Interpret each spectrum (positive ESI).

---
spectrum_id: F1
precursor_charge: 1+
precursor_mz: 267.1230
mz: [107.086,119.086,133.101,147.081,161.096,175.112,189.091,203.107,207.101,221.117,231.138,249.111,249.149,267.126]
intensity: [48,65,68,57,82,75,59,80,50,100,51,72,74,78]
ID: No confident match or formula. Retention time: 0.2 min.

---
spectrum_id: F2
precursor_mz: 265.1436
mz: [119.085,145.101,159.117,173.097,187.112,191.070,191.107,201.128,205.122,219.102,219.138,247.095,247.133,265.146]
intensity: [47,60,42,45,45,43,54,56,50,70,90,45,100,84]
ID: Not annotated. Retention time: 0.3 min.

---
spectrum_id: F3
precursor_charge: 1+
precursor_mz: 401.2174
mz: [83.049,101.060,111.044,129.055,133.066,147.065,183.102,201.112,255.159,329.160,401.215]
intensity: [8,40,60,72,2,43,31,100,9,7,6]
assignment: ["C5H7O+","C5H9O2+","C6H7O2+","C6H9O3+",null,"C6H11O4+","C10H15O3+","C10H17O4+","C14H23O4+","C16H25O7+","C20H33O8+ precursor"]
ID: Composition C20H33O8+; not identified further. Class: Carboxylic acids and derivatives. Retention time: 0.3 min.

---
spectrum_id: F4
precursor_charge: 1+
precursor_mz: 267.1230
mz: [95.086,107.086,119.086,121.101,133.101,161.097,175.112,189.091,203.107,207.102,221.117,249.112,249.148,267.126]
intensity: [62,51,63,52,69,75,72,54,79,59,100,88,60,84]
assignment: ["C7H11+","C8H11+","C9H11+","C9H13+","C10H13+","C11H13O+","C12H15O+","C12H13O2+","C13H15O2+","C12H15O3+","C13H17O3+","C14H17O4+",null,"C14H19O5+ precursor"]
ID: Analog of Burrodin (C=C1C(=O)OC2CC(C)C3C(O)CC(=O)C3(C)CC12); mass difference +1.9793, +O -CH2. (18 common, 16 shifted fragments) Likely C14H18O5, observed as [M+H]+. The link is tentative. Retention time: 0.3 min.

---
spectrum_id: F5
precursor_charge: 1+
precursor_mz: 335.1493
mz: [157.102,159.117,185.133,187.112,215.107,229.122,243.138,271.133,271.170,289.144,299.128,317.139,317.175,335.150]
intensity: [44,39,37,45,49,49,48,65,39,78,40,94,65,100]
assignment: ["C12H13+","C12H15+","C14H17+","C13H15O+","C14H15O2+","C15H17O2+","C16H19O2+","C17H19O3+",null,"C17H21O4+","C18H19O4+","C18H21O5+",null,"C18H23O6+ precursor"]
ID: C18H23O6+; most likely C18H22O6 as [M+H]+. No structure assigned. Retention time: 0.4 min.

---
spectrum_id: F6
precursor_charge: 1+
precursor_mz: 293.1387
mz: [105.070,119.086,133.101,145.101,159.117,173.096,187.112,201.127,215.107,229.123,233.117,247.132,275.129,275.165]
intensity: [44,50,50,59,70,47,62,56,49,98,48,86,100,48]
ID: Unknown. Retention time: 0.4 min.

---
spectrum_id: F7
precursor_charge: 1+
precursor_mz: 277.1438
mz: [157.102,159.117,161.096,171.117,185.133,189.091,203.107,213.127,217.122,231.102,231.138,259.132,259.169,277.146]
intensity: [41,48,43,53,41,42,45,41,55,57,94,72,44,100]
assignment: ["C12H13+","C12H15+","C11H13O+","C13H15+","C14H17+","C12H13O2+","C13H15O2+","C15H17O+","C14H17O2+",null,"C15H19O2+","C16H19O3+",null,"C16H21O4+ precursor"]
ID: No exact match. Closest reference: a known compound, CC(C(=O)O)=C1CCC2(C)CCC(=O)C(C)C2C1=O ([M+H]+ 265.1434), shifted by +12.0000 (+C). (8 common, 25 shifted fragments) That gives C16H20O4 ([M+H]+). Treat the relationship as a lead only. Retention time: 0.4 min.

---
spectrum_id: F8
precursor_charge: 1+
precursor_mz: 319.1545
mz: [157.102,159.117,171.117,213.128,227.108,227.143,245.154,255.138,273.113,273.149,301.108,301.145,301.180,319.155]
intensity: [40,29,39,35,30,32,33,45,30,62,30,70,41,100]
assignment: ["C12H13+","C12H15+","C13H15+","C15H17O+",null,"C16H19O+","C16H21O2+","C17H19O2+","C16H17O4+","C17H21O3+",null,"C18H21O4+",null,"C18H23O5+ precursor"]
ID: Composition C18H23O5+; not identified further. Retention time: 0.4 min.

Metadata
Source given for the study: environmental samples
Instrument: Q Exactive
Study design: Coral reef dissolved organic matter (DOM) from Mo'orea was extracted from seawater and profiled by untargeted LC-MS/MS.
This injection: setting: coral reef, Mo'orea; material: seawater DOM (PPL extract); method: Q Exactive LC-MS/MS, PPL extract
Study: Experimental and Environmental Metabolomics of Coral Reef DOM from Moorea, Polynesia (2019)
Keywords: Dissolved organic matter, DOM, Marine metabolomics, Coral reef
